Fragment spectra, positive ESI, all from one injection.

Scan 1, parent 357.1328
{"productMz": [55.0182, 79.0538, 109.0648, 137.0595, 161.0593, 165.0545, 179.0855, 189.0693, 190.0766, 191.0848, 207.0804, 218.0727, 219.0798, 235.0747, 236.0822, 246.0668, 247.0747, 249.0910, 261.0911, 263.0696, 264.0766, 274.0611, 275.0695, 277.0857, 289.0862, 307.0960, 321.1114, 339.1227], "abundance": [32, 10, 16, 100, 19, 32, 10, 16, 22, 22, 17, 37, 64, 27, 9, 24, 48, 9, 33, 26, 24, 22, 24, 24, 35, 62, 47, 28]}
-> Ion formula C20H21O6+; adduct and structure open. Collision energy 27.5.
Fragment ions: 339.1227 C20H19O5+ (loss of H2O) | 321.1114 C20H17O4+ (loss of 2 H2O) | 307.0960 C19H15O4+ (loss of CH6O2) | 289.0862 C19H13O3+ (loss of CH8O3) | 277.0857 C18H13O3+ (loss of C2H8O3) | 275.0695 C18H11O3+ (loss of C2H10O3) | 274.0611 C18H10O3+• | 263.0696 C17H11O3+ (loss of C3H10O3) | 261.0911 C18H13O2+ (loss of C2H8O4) | 249.0910 C17H13O2+ (loss of C3H8O4) | 247.0747 C17H11O2+ (loss of C3H10O4) | 246.0668 C17H10O2+• | 235.0747 C16H11O2+ (loss of C4H10O4) | 219.0798 C16H11O+ (loss of C4H10O5) | 218.0727 C16H10O+• | 207.0804 C15H11O+ (loss of C5H10O5) | 191.0848 C15H11+ (loss of C5H10O6) | 190.0766 C15H10+• | 189.0693 C15H9+ (loss of C5H12O6) | 179.0855 C14H11+ (loss of C6H10O6) | 165.0545 C9H9O3+ (loss of C11H12O3) | 161.0593 C10H9O2+ (loss of C10H12O4) | 137.0595 C8H9O2+ | 109.0648 C7H9O+ | 79.0538 C6H7+ | 55.0182 C3H3O+

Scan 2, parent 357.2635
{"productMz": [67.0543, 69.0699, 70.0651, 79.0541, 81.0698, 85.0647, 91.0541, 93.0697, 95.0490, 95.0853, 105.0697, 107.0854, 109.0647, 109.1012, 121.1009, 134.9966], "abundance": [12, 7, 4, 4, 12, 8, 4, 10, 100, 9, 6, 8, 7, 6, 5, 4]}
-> Likely formula C20H36O5 ([M+H]+, ion C20H37O5+). Likely class: Prenol lipids. Collision energy 27.5.
Fragment ions: 121.1009 C9H13+ | 109.1012 C8H13+ | 109.0647 C7H9O+ | 107.0854 C8H11+ | 105.0697 C8H9+ | 95.0853 C7H11+ | 95.0490 C6H7O+ | 93.0697 C7H9+ | 91.0541 C7H7+ | 85.0647 C5H9O+ | 81.0698 C6H9+ | 79.0541 C6H7+ | 69.0699 C5H9+ | 67.0543 C5H7+

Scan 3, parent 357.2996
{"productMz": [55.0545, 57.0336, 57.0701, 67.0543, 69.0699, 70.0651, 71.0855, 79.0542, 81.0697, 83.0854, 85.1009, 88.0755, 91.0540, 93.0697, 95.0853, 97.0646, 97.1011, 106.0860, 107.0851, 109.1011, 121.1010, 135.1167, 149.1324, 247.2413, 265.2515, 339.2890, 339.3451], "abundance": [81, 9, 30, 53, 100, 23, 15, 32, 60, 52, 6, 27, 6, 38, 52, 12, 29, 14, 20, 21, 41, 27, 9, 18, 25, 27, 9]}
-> [M+H]+ of MG 18:1, C21H40O4; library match, given at the level the spectrum supports. Compound class: monoacylglycerol. Collision energy 27.5.
Fragment ions: 339.2890 C21H39O3+ (loss of H2O) | 265.2515 C18H33O+ (loss of C3H8O3) | 247.2413 C18H31+ (loss of C3H10O4) | 149.1324 C11H17+ | 135.1167 C10H15+ | 121.1010 C9H13+ | 109.1011 C8H13+ | 107.0851 C8H11+ | 97.1011 C7H13+ | 97.0646 C6H9O+ | 95.0853 C7H11+ | 93.0697 C7H9+ | 91.0540 C7H7+ | 85.1009 C6H13+ | 83.0854 C6H11+ | 81.0697 C6H9+ | 79.0542 C6H7+ | 71.0855 C5H11+ | 69.0699 C5H9+ | 67.0543 C5H7+ | 57.0701 C4H9+ | 57.0336 C3H5O+ | 55.0545 C4H7+

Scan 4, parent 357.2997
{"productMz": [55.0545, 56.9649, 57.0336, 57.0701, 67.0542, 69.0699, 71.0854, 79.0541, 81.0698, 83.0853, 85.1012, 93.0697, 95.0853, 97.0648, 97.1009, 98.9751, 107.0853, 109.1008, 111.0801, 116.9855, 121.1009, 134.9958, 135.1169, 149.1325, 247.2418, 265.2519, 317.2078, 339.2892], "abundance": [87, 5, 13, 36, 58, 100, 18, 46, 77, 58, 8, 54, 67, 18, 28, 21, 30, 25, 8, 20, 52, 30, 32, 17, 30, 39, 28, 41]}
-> Lipid MG 18:1 (C21H40O4, [M+H]+); chains and positions are not fixed. Collision energy 27.5.
Fragment ions: 339.2892 C21H39O3+ (loss of H2O) | 265.2519 C18H33O+ (loss of C3H8O3) | 247.2418 C18H31+ (loss of C3H10O4) | 149.1325 C11H17+ | 135.1169 C10H15+ | 121.1009 C9H13+ | 111.0801 C7H11O+ | 109.1008 C8H13+ | 107.0853 C8H11+ | 97.1009 C7H13+ | 97.0648 C6H9O+ | 95.0853 C7H11+ | 93.0697 C7H9+ | 85.1012 C6H13+ | 83.0853 C6H11+ | 81.0698 C6H9+ | 79.0541 C6H7+ | 71.0854 C5H11+ | 69.0699 C5H9+ | 67.0542 C5H7+ | 57.0701 C4H9+ | 57.0336 C3H5O+ | 55.0545 C4H7+

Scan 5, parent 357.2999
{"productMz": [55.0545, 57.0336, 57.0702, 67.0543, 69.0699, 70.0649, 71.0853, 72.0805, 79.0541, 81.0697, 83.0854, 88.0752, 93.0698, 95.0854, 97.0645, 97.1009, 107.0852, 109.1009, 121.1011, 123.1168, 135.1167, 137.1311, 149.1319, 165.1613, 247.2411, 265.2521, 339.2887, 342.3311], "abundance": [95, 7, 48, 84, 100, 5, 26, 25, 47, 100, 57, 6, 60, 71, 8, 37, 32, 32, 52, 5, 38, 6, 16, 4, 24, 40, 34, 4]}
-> Lipid MG 18:1 (C21H40O4, [M+H]+); chains and positions are not fixed. Collision energy 27.5.
Fragment ions: 339.2887 C21H39O3+ (loss of H2O) | 265.2521 C18H33O+ (loss of C3H8O3) | 247.2411 C18H31+ (loss of C3H10O4) | 149.1319 C11H17+ | 135.1167 C10H15+ | 123.1168 C9H15+ | 121.1011 C9H13+ | 109.1009 C8H13+ | 107.0852 C8H11+ | 97.1009 C7H13+ | 97.0645 C6H9O+ | 95.0854 C7H11+ | 93.0698 C7H9+ | 83.0854 C6H11+ | 81.0697 C6H9+ | 79.0541 C6H7+ | 71.0853 C5H11+ | 69.0699 C5H9+ | 67.0543 C5H7+ | 57.0702 C4H9+ | 57.0336 C3H5O+ | 55.0545 C4H7+

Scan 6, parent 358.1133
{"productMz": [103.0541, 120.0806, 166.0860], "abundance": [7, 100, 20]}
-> Ion formula C15H20NO9+; adduct and structure open. Likely class: Carboxylic acids and derivatives. Collision energy 27.5.
Fragment ions: 166.0860 C9H12NO2+ (loss of C6H8O7) | 120.0806 C8H10N+ | 103.0541 C8H7+

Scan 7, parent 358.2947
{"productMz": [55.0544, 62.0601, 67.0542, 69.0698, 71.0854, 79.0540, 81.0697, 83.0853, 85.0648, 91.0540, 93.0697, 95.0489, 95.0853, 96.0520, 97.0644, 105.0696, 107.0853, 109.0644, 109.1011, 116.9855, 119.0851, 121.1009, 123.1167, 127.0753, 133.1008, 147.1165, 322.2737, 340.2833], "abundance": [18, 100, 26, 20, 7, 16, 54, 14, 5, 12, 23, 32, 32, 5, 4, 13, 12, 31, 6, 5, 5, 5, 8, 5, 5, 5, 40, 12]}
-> Ion formula C20H40NO4+; adduct and structure open. Collision energy 27.5.
Fragment ions: 340.2833 C20H38NO3+ (loss of H2O) | 322.2737 C20H36NO2+ (loss of 2 H2O) | 147.1165 C11H15+ | 133.1008 C10H13+ | 127.0753 C7H11O2+ | 123.1167 C9H15+ | 121.1009 C9H13+ | 119.0851 C9H11+ | 109.1011 C8H13+ | 109.0644 C7H9O+ | 107.0853 C8H11+ | 105.0696 C8H9+ | 97.0644 C6H9O+ | 95.0853 C7H11+ | 95.0489 C6H7O+ | 93.0697 C7H9+ | 91.0540 C7H7+ | 85.0648 C5H9O+ | 83.0853 C6H11+ | 81.0697 C6H9+ | 79.0540 C6H7+ | 71.0854 C5H11+ | 69.0698 C5H9+ | 67.0542 C5H7+ | 62.0601 C2H8NO+ | 55.0544 C4H7+

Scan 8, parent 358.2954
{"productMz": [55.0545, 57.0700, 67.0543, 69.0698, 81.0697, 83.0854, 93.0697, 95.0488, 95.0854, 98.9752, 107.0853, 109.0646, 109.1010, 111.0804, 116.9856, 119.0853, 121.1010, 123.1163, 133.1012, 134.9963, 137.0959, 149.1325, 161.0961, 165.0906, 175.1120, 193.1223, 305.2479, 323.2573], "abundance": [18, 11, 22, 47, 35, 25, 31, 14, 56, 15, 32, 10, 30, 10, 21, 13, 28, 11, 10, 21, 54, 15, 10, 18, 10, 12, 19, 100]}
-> Likely formula C20H36O4 ([M+NH4]+, ion C20H40NO4+). Collision energy 27.5.
Fragment ions: 323.2573 C20H35O3+ (loss of H2O + NH3) | 305.2479 C20H33O2+ (loss of 2 H2O + NH3) | 193.1223 C12H17O2+ (loss of C8H23NO2) | 175.1120 C12H15O+ (loss of C8H25NO3) | 165.0906 C10H13O2+ (loss of C10H27NO2) | 161.0961 C11H13O+ (loss of C9H27NO3) | 149.1325 C11H17+ | 137.0959 C9H13O+ | 133.1012 C10H13+ | 123.1163 C9H15+ | 121.1010 C9H13+ | 119.0853 C9H11+ | 111.0804 C7H11O+ | 109.1010 C8H13+ | 109.0646 C7H9O+ | 107.0853 C8H11+ | 95.0854 C7H11+ | 95.0488 C6H7O+ | 93.0697 C7H9+ | 83.0854 C6H11+ | 81.0697 C6H9+ | 69.0698 C5H9+ | 67.0543 C5H7+ | 57.0700 C4H9+ | 55.0545 C4H7+

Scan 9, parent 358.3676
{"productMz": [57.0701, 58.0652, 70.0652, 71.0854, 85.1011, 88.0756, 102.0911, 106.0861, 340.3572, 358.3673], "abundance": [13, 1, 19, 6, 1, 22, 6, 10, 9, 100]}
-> Ion formula C22H48NO2+; adduct and structure open. Collision energy 27.5.
Fragment ions: 358.3673 precursor | 340.3572 C22H46NO+ (loss of H2O) | 85.1011 C6H13+ | 71.0854 C5H11+ | 57.0701 C4H9+

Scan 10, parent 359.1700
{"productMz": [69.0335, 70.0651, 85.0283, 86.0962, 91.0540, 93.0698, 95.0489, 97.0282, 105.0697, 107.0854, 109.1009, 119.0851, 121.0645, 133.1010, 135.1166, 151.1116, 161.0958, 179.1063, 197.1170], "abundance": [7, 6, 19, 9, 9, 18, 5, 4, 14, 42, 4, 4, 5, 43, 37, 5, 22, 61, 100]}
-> Likely formula C17H26O8 ([M+H]+, ion C17H27O8+). Collision energy 27.5.
Fragment ions: 197.1170 C11H17O3+ (loss of C6H10O5) | 179.1063 C11H15O2+ (loss of C6H12O6) | 161.0958 C11H13O+ (loss of C6H14O7) | 151.1116 C10H15O+ | 135.1166 C10H15+ | 133.1010 C10H13+ | 121.0645 C8H9O+ | 119.0851 C9H11+ | 109.1009 C8H13+ | 107.0854 C8H11+ | 105.0697 C8H9+ | 97.0282 C5H5O2+ | 95.0489 C6H7O+ | 93.0698 C7H9+ | 91.0540 C7H7+ | 85.0283 C4H5O2+ | 69.0335 C4H5O+
Chance of each structure for C17H26O8 [M+H]+: CC1(C)CC(OC2OC(CO)C(O)C(O)C2O)CC2(C)OC(=O)C=C12 38% | other 62%

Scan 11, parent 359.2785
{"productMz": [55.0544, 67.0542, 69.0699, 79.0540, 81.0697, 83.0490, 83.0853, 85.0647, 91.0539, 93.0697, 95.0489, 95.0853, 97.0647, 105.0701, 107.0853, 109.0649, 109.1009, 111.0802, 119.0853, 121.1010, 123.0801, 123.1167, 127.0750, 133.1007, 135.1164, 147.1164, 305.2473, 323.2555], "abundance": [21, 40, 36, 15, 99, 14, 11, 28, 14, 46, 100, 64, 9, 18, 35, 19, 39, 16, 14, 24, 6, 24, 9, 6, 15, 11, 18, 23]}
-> Likely formula C20H38O5 ([M+H]+, ion C20H39O5+). Collision energy 27.5.
Fragment ions: 305.2473 C20H33O2+ (loss of 3 H2O) | 147.1164 C11H15+ | 135.1164 C10H15+ | 133.1007 C10H13+ | 127.0750 C7H11O2+ | 123.1167 C9H15+ | 123.0801 C8H11O+ | 121.1010 C9H13+ | 119.0853 C9H11+ | 111.0802 C7H11O+ | 109.1009 C8H13+ | 109.0649 C7H9O+ | 107.0853 C8H11+ | 105.0701 C8H9+ | 97.0647 C6H9O+ | 95.0853 C7H11+ | 95.0489 C6H7O+ | 93.0697 C7H9+ | 91.0539 C7H7+ | 85.0647 C5H9O+ | 83.0853 C6H11+ | 83.0490 C5H7O+ | 81.0697 C6H9+ | 79.0540 C6H7+ | 69.0699 C5H9+ | 67.0542 C5H7+ | 55.0544 C4H7+

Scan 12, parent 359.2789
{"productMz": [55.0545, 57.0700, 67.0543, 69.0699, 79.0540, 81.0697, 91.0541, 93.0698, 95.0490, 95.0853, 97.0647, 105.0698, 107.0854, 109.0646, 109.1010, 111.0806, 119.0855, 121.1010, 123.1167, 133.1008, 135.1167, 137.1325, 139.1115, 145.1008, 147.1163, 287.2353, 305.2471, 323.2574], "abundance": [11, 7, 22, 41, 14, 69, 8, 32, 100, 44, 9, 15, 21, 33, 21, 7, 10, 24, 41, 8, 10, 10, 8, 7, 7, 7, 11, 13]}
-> Likely formula C20H38O5 ([M+H]+, ion C20H39O5+). Collision energy 27.5.
Fragment ions: 323.2574 C20H35O3+ (loss of 2 H2O) | 305.2471 C20H33O2+ (loss of 3 H2O) | 147.1163 C11H15+ | 145.1008 C11H13+ | 139.1115 C9H15O+ | 137.1325 C10H17+ | 135.1167 C10H15+ | 133.1008 C10H13+ | 123.1167 C9H15+ | 121.1010 C9H13+ | 119.0855 C9H11+ | 111.0806 C7H11O+ | 109.1010 C8H13+ | 109.0646 C7H9O+ | 107.0854 C8H11+ | 105.0698 C8H9+ | 97.0647 C6H9O+ | 95.0853 C7H11+ | 95.0490 C6H7O+ | 93.0698 C7H9+ | 91.0541 C7H7+ | 81.0697 C6H9+ | 79.0540 C6H7+ | 69.0699 C5H9+ | 67.0543 C5H7+ | 57.0700 C4H9+ | 55.0545 C4H7+

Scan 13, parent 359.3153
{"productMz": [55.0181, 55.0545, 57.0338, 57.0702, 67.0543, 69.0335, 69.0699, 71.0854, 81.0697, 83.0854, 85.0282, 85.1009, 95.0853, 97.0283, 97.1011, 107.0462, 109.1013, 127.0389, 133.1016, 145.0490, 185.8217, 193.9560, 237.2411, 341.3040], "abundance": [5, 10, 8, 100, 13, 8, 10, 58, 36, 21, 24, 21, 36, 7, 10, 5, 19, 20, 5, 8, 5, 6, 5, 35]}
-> Level 3: C21H42O4 | [M+H]+ | MG 18:0 or isomer. Belongs to monoacylglycerol. Collision energy 27.5.
Fragment ions: 341.3040 C21H41O3+ (loss of H2O) | 109.1013 C8H13+ | 97.1011 C7H13+ | 95.0853 C7H11+ | 85.1009 C6H13+ | 83.0854 C6H11+ | 81.0697 C6H9+ | 71.0854 C5H11+ | 69.0699 C5H9+ | 67.0543 C5H7+ | 57.0702 C4H9+ | 57.0338 C3H5O+ | 55.0545 C4H7+

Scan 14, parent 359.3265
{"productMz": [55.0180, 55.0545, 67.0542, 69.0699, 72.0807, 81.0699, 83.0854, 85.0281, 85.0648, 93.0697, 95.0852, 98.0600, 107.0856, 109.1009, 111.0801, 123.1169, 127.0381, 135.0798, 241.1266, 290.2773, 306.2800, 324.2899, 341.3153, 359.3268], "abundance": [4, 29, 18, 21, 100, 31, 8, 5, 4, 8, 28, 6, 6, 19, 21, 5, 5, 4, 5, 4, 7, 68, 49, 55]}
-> Likely formula C20H42N2O3 ([M+H]+, ion C20H43N2O3+). Collision energy 27.5.
Fragment ions: 359.3268 precursor | 341.3153 C20H41N2O2+ (loss of H2O) | 324.2899 C20H38NO2+ (loss of H2O + NH3) | 135.0798 C9H11O+ | 127.0381 C6H7O3+ | 123.1169 C9H15+ | 111.0801 C7H11O+ | 109.1009 C8H13+ | 107.0856 C8H11+ | 98.0600 C5H8NO+ | 95.0852 C7H11+ | 93.0697 C7H9+ | 85.0648 C5H9O+ | 85.0281 C4H5O2+ | 83.0854 C6H11+ | 81.0699 C6H9+ | 72.0807 C4H10N+ | 69.0699 C5H9+ | 67.0542 C5H7+ | 55.0545 C4H7+ | 55.0180 C3H3O+
Chance of each structure for C20H42N2O3 [M+H]+: NCCCCNC(=O)CCCCCCCCC(O)CCCCCCO (in silico) 9% | NCCCCNC(=O)CCCCCCCC(O)CCCCCCCO (in silico) 7% | other 84%

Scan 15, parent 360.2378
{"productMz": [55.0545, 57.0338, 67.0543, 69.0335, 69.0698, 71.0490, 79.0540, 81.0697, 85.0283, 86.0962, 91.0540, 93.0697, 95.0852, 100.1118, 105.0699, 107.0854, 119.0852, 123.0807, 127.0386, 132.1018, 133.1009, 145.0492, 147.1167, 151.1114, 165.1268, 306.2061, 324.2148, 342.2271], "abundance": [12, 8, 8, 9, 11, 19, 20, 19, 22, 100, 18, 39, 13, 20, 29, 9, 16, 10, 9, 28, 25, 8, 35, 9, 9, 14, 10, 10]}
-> Likely formula C18H33NO6 ([M+H]+, ion C18H34NO6+). Likely class: Carboxylic acids and derivatives. Collision energy 27.5.
Fragment ions: 342.2271 C18H32NO5+ (loss of H2O) | 306.2061 C18H28NO3+ (loss of 3 H2O) | 165.1268 C11H17O+ (loss of C7H17NO5) | 151.1114 C10H15O+ | 147.1167 C11H15+ | 145.0492 C6H9O4+ | 133.1009 C10H13+ | 132.1018 C6H14NO2+ | 127.0386 C6H7O3+ | 123.0807 C8H11O+ | 119.0852 C9H11+ | 107.0854 C8H11+ | 105.0699 C8H9+ | 100.1118 C6H14N+ | 95.0852 C7H11+ | 93.0697 C7H9+ | 91.0540 C7H7+ | 86.0962 C5H12N+ | 85.0283 C4H5O2+ | 81.0697 C6H9+ | 79.0540 C6H7+ | 71.0490 C4H7O+ | 69.0698 C5H9+ | 69.0335 C4H5O+ | 67.0543 C5H7+ | 57.0338 C3H5O+ | 55.0545 C4H7+

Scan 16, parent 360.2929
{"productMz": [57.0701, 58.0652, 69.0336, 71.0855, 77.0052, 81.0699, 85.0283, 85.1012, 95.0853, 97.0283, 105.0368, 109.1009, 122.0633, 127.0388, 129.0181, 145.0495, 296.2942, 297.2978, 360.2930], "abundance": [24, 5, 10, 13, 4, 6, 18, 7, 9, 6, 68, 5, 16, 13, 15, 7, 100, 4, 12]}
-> Likely formula C20H41NO2S ([M+H]+, ion C20H42NO2S+). Collision energy 27.5.
Fragment ions: 360.2930 precursor | 296.2942 C19H38NO+ (loss of CH4OS) | 122.0633 C4H12NOS+ | 109.1009 C8H13+ | 105.0368 C4H9OS+ | 97.0283 C5H5O2+ | 95.0853 C7H11+ | 85.1012 C6H13+ | 85.0283 C4H5O2+ | 81.0699 C6H9+ | 77.0052 C2H5OS+ | 71.0855 C5H11+ | 69.0336 C4H5O+ | 58.0652 C3H8N+ | 57.0701 C4H9+
Chance of each structure for C20H41NO2S [M+H]+: CCCCCCCCCCCCCCCC(=O)NCCCS(C)=O (in silico) 14% | other 86%

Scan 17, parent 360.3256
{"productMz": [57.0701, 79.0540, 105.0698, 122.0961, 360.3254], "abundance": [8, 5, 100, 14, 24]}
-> Likely formula C24H41NO ([M+H]+, ion C24H42NO+). Likely class: Fatty Acyls. Collision energy 27.5.
Fragment ions: 360.3254 precursor | 122.0961 C8H12N+ | 105.0698 C8H9+ | 79.0540 C6H7+ | 57.0701 C4H9+
Chance of each structure for C24H41NO [M+H]+: C16 0 N-Acyl 2-phenylethylamine, CCCCCCCCCCCCCCCC(=O)NCCc1ccccc1 30% | other 70%

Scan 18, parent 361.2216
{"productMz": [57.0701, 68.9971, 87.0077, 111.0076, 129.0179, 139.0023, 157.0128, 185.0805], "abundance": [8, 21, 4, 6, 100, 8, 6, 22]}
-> C18H32O7, seen as [M+H]+. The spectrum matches Tributyl citrate, CCCCOC(=O)CC(O)(CC(=O)OCCCC)C(=O)OCCCC (MSI level 2). Class: Carboxylic acids and derivatives. Collision energy 27.5.
Fragment ions: 185.0805 C9H13O4+ (loss of C9H20O3) | 157.0128 C6H5O5+ | 129.0179 C5H5O4+ | 111.0076 C5H3O3+ | 87.0077 C3H3O3+ | 68.9971 C3HO2+ | 57.0701 C4H9+ (*CCCC)

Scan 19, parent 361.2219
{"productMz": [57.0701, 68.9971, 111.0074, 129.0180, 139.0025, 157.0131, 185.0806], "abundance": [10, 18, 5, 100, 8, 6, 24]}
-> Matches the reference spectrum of Tributyl citrate. Formula C18H32O7, ion [M+H]+, structure O(CCCC)C(=O)CC(O)(CC(=O)OCCCC)C(=O)OCCCC. (Organic acids and derivatives > Carboxylic acids and derivatives). Collision energy 27.5.
Fragment ions: 185.0806 C9H13O4+ (loss of C9H20O3) | 157.0131 C6H5O5+ | 129.0180 C5H5O4+ | 111.0074 C5H3O3+ | 68.9971 C3HO2+ | 57.0701 C4H9+ (*CCCC)

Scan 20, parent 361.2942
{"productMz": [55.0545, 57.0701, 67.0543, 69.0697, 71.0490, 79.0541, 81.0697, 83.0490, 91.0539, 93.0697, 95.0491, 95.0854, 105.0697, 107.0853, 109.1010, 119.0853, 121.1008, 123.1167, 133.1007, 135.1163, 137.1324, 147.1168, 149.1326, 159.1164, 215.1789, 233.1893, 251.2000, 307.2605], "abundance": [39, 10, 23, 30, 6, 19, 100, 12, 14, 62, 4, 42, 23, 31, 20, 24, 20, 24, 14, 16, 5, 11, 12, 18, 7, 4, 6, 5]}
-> Level 3: related to the [M+H]+ ion of Lagochilin, CC1CCC2C(C)(CO)C(O)CCC2(C)C12CCC(CO)(CCO)O2, with +H4 (+4.0313 Da). So [M+H]+ of C20H40O5. The scaffold is a hypothesis. Collision energy 27.5.
Fragment ions: 159.1164 C12H15+ | 149.1326 C11H17+ | 147.1168 C11H15+ | 137.1324 C10H17+ | 135.1163 C10H15+ | 133.1007 C10H13+ | 123.1167 C9H15+ | 121.1008 C9H13+ | 119.0853 C9H11+ | 109.1010 C8H13+ | 107.0853 C8H11+ | 105.0697 C8H9+ | 95.0854 C7H11+ | 93.0697 C7H9+ | 91.0539 C7H7+ | 83.0490 C5H7O+ | 81.0697 C6H9+ | 79.0541 C6H7+ | 69.0697 C5H9+ | 67.0543 C5H7+ | 55.0545 C4H7+

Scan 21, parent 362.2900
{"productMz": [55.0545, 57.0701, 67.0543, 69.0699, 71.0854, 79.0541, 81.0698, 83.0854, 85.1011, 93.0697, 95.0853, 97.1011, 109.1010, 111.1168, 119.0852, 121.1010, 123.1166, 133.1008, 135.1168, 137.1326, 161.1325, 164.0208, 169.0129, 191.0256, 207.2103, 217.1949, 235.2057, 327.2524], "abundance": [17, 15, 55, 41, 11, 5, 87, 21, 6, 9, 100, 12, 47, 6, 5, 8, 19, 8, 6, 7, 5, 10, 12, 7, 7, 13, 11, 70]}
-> Likely formula C19H36O5 ([M+NH4]+, ion C19H40NO5+). Collision energy 27.5.
Fragment ions: 327.2524 C19H35O4+ (loss of H2O + NH3) | 235.2057 C16H27O+ (loss of C3H13NO4) | 217.1949 C16H25+ (loss of C3H15NO5) | 161.1325 C12H17+ | 137.1326 C10H17+ | 135.1168 C10H15+ | 133.1008 C10H13+ | 123.1166 C9H15+ | 121.1010 C9H13+ | 119.0852 C9H11+ | 111.1168 C8H15+ | 109.1010 C8H13+ | 97.1011 C7H13+ | 95.0853 C7H11+ | 93.0697 C7H9+ | 85.1011 C6H13+ | 83.0854 C6H11+ | 81.0698 C6H9+ | 79.0541 C6H7+ | 71.0854 C5H11+ | 69.0699 C5H9+ | 67.0543 C5H7+ | 57.0701 C4H9+ | 55.0545 C4H7+

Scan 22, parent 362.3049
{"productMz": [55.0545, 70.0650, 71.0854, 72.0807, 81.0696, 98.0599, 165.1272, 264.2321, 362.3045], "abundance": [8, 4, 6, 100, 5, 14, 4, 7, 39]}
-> Ion formula C23H40NO2+; adduct and structure open. Likely class: Pyrrolidines. Collision energy 27.5.
Fragment ions: 362.3045 precursor | 264.2321 C17H30NO+ (loss of C6H10O) | 165.1272 C11H17O+ (loss of C12H23NO) | 98.0599 C5H8NO+ | 81.0696 C6H9+ | 72.0807 C4H10N+ | 71.0854 C5H11+ | 70.0650 C4H8N+ | 55.0545 C4H7+

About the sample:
Study organism: Triticum aestivum
MS platform: Q Exactive
Title: Reference metabolome of Triticum aestivum, several tissues, redundant spectra removed
